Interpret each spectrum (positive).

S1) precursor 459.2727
{55.0181 = 11 (C3H3O+) | 57.0701 = 8 (C4H9+) | 67.0542 = 25 (C5H7+) | 85.0647 = 94 (C5H9O+) | 95.0490 = 29 (C6H7O+) | 95.0854 = 10 (C7H11+) | 105.0696 = 7 (C8H9+) | 107.0854 = 8 (C8H11+) | 113.0595 = 90 (C6H9O2+) | 121.0646 = 12 (C8H9O+) | 121.1010 = 8 (C9H13+) | 123.0801 = 13 (C8H11O+) | 123.1166 = 7 (C9H15+) | 125.0960 = 7 (C8H13O+) | 137.0594 = 7 (C8H9O2+) | 149.0959 = 7 (C10H13O+) | 161.1323 = 8 (C12H17+) | 189.0907 = 20 (C12H13O2+) | 208.0966 = 7 | 229.1218 = 8 (C15H17O2+) | 281.1531 = 70 (C19H21O2+ (C8H18O4 lost)) | 282.1564 = 10 | 282.1852 = 7 | 309.1843 = 8 (C21H25O2+ (C6H14O4 lost)) | 311.1997 = 35 (C21H27O2+ (C6H12O4 lost)) | 324.1949 = 14 | 352.1897 = 7 | 365.2098 = 21 (C24H29O3+ (C3H10O3 lost)) | 383.2207 = 42 (C24H31O4+ (C3H8O2 lost)) | 405.2410 = 25 (C27H33O3+ (3 H2O lost)) | 414.2257 = 9 | 423.2507 = 42 (C27H35O4+ (2 H2O lost)) | 424.2532 = 9 | 441.2617 = 100 (C27H37O5+ (H2O lost)) | 442.2647 = 20 | 459.2724 = 53 (precursor)}
-> Composition C27H39O6+; not identified further. Confidence 1.00. Retention time: 5.3 min.

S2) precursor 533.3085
{55.0181 = 10 (C3H3O+) | 67.0542 = 23 (C5H7+) | 85.0646 = 63 (C5H9O+) | 95.0490 = 27 (C6H7O+) | 95.0854 = 12 (C7H11+) | 105.0698 = 10 (C8H9+) | 107.0853 = 10 (C8H11+) | 113.0595 = 71 (C6H9O2+) | 121.1009 = 11 (C9H13+) | 133.1009 = 12 (C10H13+) | 135.1166 = 11 (C10H15+) | 143.1064 = 10 (C8H15O2+) | 145.1009 = 17 (C11H13+) | 147.1165 = 11 (C11H15+) | 151.1115 = 9 (C10H15O+) | 157.1009 = 14 (C12H13+) | 159.1165 = 18 (C12H15+) | 161.1321 = 9 (C12H17+) | 171.1164 = 15 (C13H15+) | 173.1322 = 12 (C13H17+) | 179.1063 = 11 (C11H15O2+) | 185.1322 = 10 (C14H17+) | 197.1323 = 9 (C15H17+) | 211.1479 = 13 (C16H19+) | 251.1790 = 35 (C19H23+) | 269.1894 = 50 (C19H25O+) | 281.2258 = 75 (C21H29+) | 287.1998 = 14 (C19H27O2+) | 299.2363 = 28 (C21H31O+) | 393.2780 = 20 (C27H37O2+ (C3H8O6 lost)) | 411.2883 = 52 (C27H39O3+ (C3H6O5 lost)) | 429.2991 = 16 (C27H41O4+ (C3H4O4 lost)) | 457.2575 = 45 (C27H37O6+ (C3H8O2 lost)) | 515.2993 = 100 (C30H43O7+ (H2O lost)) | 516.3030 = 15 | 533.3098 = 46 (precursor)}
-> Ion C30H45O8+, likely [M+H]+ of C30H44O8; structure open. Confidence 0.94. Retention time: 5.3 min.

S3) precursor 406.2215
{56.0497 = 6 (C3H6N+) | 74.0599 = 32 (C3H8NO+) | 81.0697 = 3 | 85.0283 = 4 | 102.0548 = 24 (C4H8NO2+) | 105.0697 = 4 | 109.1010 = 10 (C8H13+) | 119.0853 = 4 (C9H11+) | 120.0653 = 100 (C4H10NO3+) | 123.0438 = 5 (C7H7O2+) | 133.1009 = 3 | 141.0542 = 3 | 145.1008 = 4 | 147.1165 = 4 (C11H15+) | 161.1321 = 6 (C12H17+) | 187.1479 = 3 | 189.1634 = 5 (C14H21+) | 199.1479 = 8 (C15H19+) | 217.1582 = 3 | 227.1426 = 4 (C16H19O+ (C6H13NO5 lost)) | 241.1582 = 9 (C17H21O+ (C5H11NO5 lost)) | 243.1375 = 6 (C16H19O2+ (C6H13NO4 lost)) | 245.1531 = 28 (C16H21O2+ (C6H11NO4 lost)) | 269.1532 = 4 | 287.1636 = 31 (C18H23O3+ (C4H9NO3 lost)) | 288.1670 = 4 | 305.1742 = 4 (C18H25O4+ (C4H7NO2 lost)) | 311.2001 = 5 (C21H27O2+ (CH5NO4 lost)) | 329.2102 = 11 (C21H29O3+ (CH3NO3 lost)) | 342.2056 = 7 (C21H28NO3+ (CH2O2 + H2O lost)) | 344.1844 = 6 (C20H26NO4+ (C2H6O2 lost)) | 360.2159 = 7 (C21H30NO4+ (CH2O2 lost)) | 370.2002 = 3 | 388.2110 = 16 (C22H30NO5+ (H2O lost)) | 389.2293 = 4 | 406.2206 = 15 (precursor)}
-> Ion C22H32NO6+, likely [M+H]+ of C22H31NO6; structure open. Class: Carboxylic acids and derivatives. Confidence 0.78. Retention time: 5.2 min.

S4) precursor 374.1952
{70.0651 = 10 (C4H8N+) | 81.0698 = 12 (C6H9+) | 95.0853 = 9 (C7H11+) | 98.0235 = 14 (C4H4NO2+) | 105.0698 = 56 (C8H9+) | 112.0391 = 23 (C5H6NO2+) | 119.0854 = 9 (C9H11+) | 124.0392 = 24 (C6H6NO2+) | 126.0549 = 8 (C6H8NO2+) | 138.0548 = 37 (C7H8NO2+) | 140.0340 = 11 (C6H6NO3+) | 142.0497 = 100 (C6H8NO3+) | 152.0703 = 11 (C8H10NO2+) | 156.0652 = 24 (C7H10NO3+) | 159.1167 = 15 (C12H15+) | 161.1322 = 45 (C12H17+) | 163.1478 = 17 (C12H19+) | 166.0497 = 11 (C8H8NO3+) | 168.0652 = 26 (C8H10NO3+) | 173.1322 = 10 (C13H17+) | 184.0603 = 26 (C8H10NO4+ (C13H18O lost)) | 184.0965 = 15 (C9H14NO3+ (C12H14O2 lost)) | 185.1322 = 22 (C14H17+ (C7H11NO5 lost)) | 186.0758 = 65 (C8H12NO4+ (C13H16O lost)) | 189.1272 = 11 (C13H17O+ (C8H11NO4 lost)) | 284.1639 = 27 (C18H22NO2+ (C3H6O3 lost)) | 302.1743 = 26 (C18H24NO3+ (C3H4O2 lost)) | 310.1796 = 15 (C20H24NO2+ (CH2O2 + H2O lost)) | 328.1901 = 51 (C20H26NO3+ (CH2O2 lost)) | 329.1930 = 8 | 330.1694 = 22 (C19H24NO4+ (C2H4O lost)) | 345.0158 = 28 | 346.2007 = 25 (C20H28NO4+ (CO lost)) | 356.1853 = 14 (C21H26NO4+ (H2O lost)) | 359.0320 = 11 | 374.1946 = 58 (precursor)}
-> Composition C21H28NO5+; not identified further. Confidence 0.99. Retention time: 5.3 min.

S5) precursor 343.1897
{67.0542 = 5 (C5H7+) | 81.0697 = 5 (C6H9+) | 95.0489 = 17 (C6H7O+) | 95.0853 = 14 (C7H11+) | 107.0853 = 5 (C8H11+) | 119.0853 = 7 (C9H11+) | 121.1009 = 4 (C9H13+) | 123.0437 = 100 (C7H7O2+) | 123.0799 = 6 (C8H11O+) | 133.1009 = 6 (C10H13+) | 141.0543 = 9 (C7H9O3+) | 145.1008 = 16 (C11H13+ (C10H14O4 lost)) | 147.1164 = 11 (C11H15+ (C10H12O4 lost)) | 157.1008 = 5 (C12H13+ (C9H14O4 lost)) | 159.1164 = 6 (C12H15+ (C9H12O4 lost)) | 161.0956 = 5 (C11H13O+ (C10H14O3 lost)) | 173.1321 = 6 (C13H17+ (C8H10O4 lost)) | 175.1115 = 8 (C12H15O+ (C9H12O3 lost)) | 175.1476 = 8 (C13H19+ (C8H8O4 lost)) | 185.1320 = 6 (C14H17+ (C7H10O4 lost)) | 187.1476 = 4 (C14H19+ (C7H8O4 lost)) | 201.0906 = 9 (C13H13O2+ (C8H14O2 lost)) | 201.1269 = 10 (C14H17O+ (C7H10O3 lost)) | 203.1065 = 5 (C13H15O2+ (C8H12O2 lost)) | 203.1426 = 22 (C14H19O+ (C7H8O3 lost)) | 215.1425 = 8 (C15H19O+ (C6H8O3 lost)) | 221.1523 = 6 (C14H21O2+ (C7H6O2 lost)) | 251.1425 = 4 (C18H19O+ (C3H8O3 lost)) | 269.1532 = 5 (C18H21O2+ (C3H6O2 lost)) | 279.1733 = 10 (C20H23O+ (CH2O2 + H2O lost)) | 287.1633 = 5 (C18H23O3+ (C3H4O lost)) | 297.1838 = 18 (C20H25O2+ (CH2O2 lost)) | 307.1685 = 9 (C21H23O2+ (2 H2O lost)) | 315.1941 = 6 (C20H27O3+ (CO lost)) | 325.1789 = 21 (C21H25O3+ (H2O lost)) | 343.1892 = 64 (precursor)}
-> Composition C21H27O4+; not identified further. Class: Prenol lipids. Confidence 1.00. Retention time: 5.3 min.

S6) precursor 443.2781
{81.0698 = 12 (C6H9+) | 85.0647 = 9 (C5H9O+) | 95.0490 = 6 (C6H7O+) | 95.0854 = 9 (C7H11+) | 97.0647 = 5 (C6H9O+) | 107.0854 = 6 (C8H11+) | 109.0647 = 9 (C7H9O+) | 109.1010 = 6 (C8H13+) | 113.0595 = 6 (C6H9O2+) | 121.0646 = 17 (C8H9O+) | 123.0803 = 11 (C8H11O+) | 137.0960 = 8 (C9H13O+) | 161.0958 = 4 (C11H13O+) | 165.0908 = 11 (C10H13O2+) | 165.1635 = 5 (C12H21+) | 173.0959 = 6 (C12H13O+) | 179.1065 = 11 (C11H15O2+) | 181.1228 = 6 (C11H17O2+) | 209.1322 = 5 (C16H17+) | 227.1428 = 14 (C16H19O+) | 243.1741 = 5 (C17H23O+) | 245.1532 = 18 (C16H21O2+ (C11H18O3 lost)) | 259.0598 = 43 (C14H11O5+ (C13H28 lost)) | 265.1583 = 8 (C19H21O+ (C8H18O4 lost)) | 267.1737 = 5 (C19H23O+ (C8H16O4 lost)) | 283.1691 = 14 (C19H23O2+ (C8H16O3 lost)) | 293.1892 = 5 (C21H25O+ (C6H14O4 lost)) | 311.1998 = 19 (C21H27O2+ (C6H12O3 lost)) | 329.2108 = 14 (C21H29O3+ (C6H10O2 lost)) | 367.2258 = 7 (C24H31O3+ (C3H8O2 lost)) | 389.2466 = 11 (C27H33O2+ (3 H2O lost)) | 407.2570 = 63 (C27H35O3+ (2 H2O lost)) | 408.2600 = 12 | 425.2674 = 100 (C27H37O4+ (H2O lost)) | 426.2709 = 19 | 443.2766 = 57 (precursor)}
-> Composition C27H39O5+; not identified further. Confidence 1.00. Retention time: 5.3 min.

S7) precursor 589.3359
{69.0335 = 4 | 81.0334 = 4 | 81.0698 = 5 (C6H9+) | 85.0283 = 5 (C4H5O2+) | 95.0854 = 7 (C7H11+) | 107.0854 = 7 (C8H11+) | 109.0283 = 7 (C6H5O2+) | 109.1011 = 6 (C8H13+) | 119.0854 = 5 (C9H11+) | 121.1010 = 5 (C9H13+) | 123.1167 = 3 | 127.0388 = 8 (C6H7O3+) | 133.1009 = 4 (C10H13+) | 135.1166 = 9 (C10H15+) | 147.1165 = 7 (C11H15+) | 149.1322 = 5 (C11H17+) | 151.0754 = 3 | 159.1164 = 4 | 161.1319 = 4 | 163.1479 = 4 (C12H19+) | 185.1322 = 4 | 187.0600 = 7 (C8H11O5+) | 199.1483 = 3 | 201.1638 = 6 (C15H21+) | 203.1791 = 4 (C15H23+) | 213.1272 = 4 (C15H17O+) | 215.1790 = 6 (C16H23+) | 231.1374 = 7 (C15H19O2+) | 321.2566 = 4 (C24H33+) | 337.2519 = 5 (C24H33O+) | 339.2670 = 4 (C24H35O+) | 349.2519 = 11 (C25H33O+) | 367.2623 = 35 (C25H35O2+) | 368.2659 = 5 | 385.2730 = 100 (C25H37O3+) | 386.2764 = 16}
-> Ion C33H49O9+, likely [M+H]+ of C33H48O9; structure open. Confidence 0.91. Retention time: 5.3 min.

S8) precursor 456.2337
{69.0699 = 2 (C5H9+) | 81.0697 = 4 (C6H9+) | 83.0854 = 2 (C6H11+) | 85.0647 = 2 (C5H9O+) | 93.0698 = 2 (C7H9+) | 95.0854 = 3 (C7H11+) | 97.0647 = 2 (C6H9O+) | 99.0804 = 2 (C6H11O+) | 105.0698 = 2 (C8H9+) | 107.0854 = 3 (C8H11+) | 109.1012 = 2 (C8H13+) | 119.0853 = 2 (C9H11+) | 121.1009 = 3 (C9H13+) | 123.0802 = 2 (C8H11O+) | 123.1167 = 4 (C9H15+) | 133.1011 = 2 (C10H13+) | 142.0473 = 14 (C4H9NNaO3+) | 145.1009 = 2 (C11H13+) | 173.0958 = 2 (C12H13O+) | 229.0670 = 8 (C8H14NaO6+) | 275.0726 = 10 | 278.0498 = 2 | 295.1685 = 2 (C20H23O2+ (C4H12NNaO4 lost)) | 311.1978 = 7 (C19H28NaO2+ (C5H7NO4 lost)) | 337.1773 = 2 (C20H26NaO3+ (C4H9NO3 lost)) | 355.1868 = 2 (C20H28NaO4+ (C4H7NO2 lost)) | 394.2358 = 3 (C23H33NNaO3+ (CH2O3 lost)) | 415.1208 = 3 | 421.2334 = 2 | 421.2735 = 2 | 433.1298 = 9 | 437.2680 = 2 | 438.2227 = 5 | 439.2385 = 2 | 439.2833 = 3 | 456.2346 = 100 (precursor)}
-> Ion C24H35NNaO6+, likely [M+Na]+ of C24H35NO6; structure open. Confidence 0.97. Retention time: 5.3 min.

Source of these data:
Source: Alternaria
MS platform: Q Exactive
Preparation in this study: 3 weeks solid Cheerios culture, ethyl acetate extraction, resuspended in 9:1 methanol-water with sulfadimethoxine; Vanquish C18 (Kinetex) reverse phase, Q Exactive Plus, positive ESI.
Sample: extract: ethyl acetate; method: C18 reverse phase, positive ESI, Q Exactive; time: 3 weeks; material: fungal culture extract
Project: Chemical and Genetic Fungal Diversity
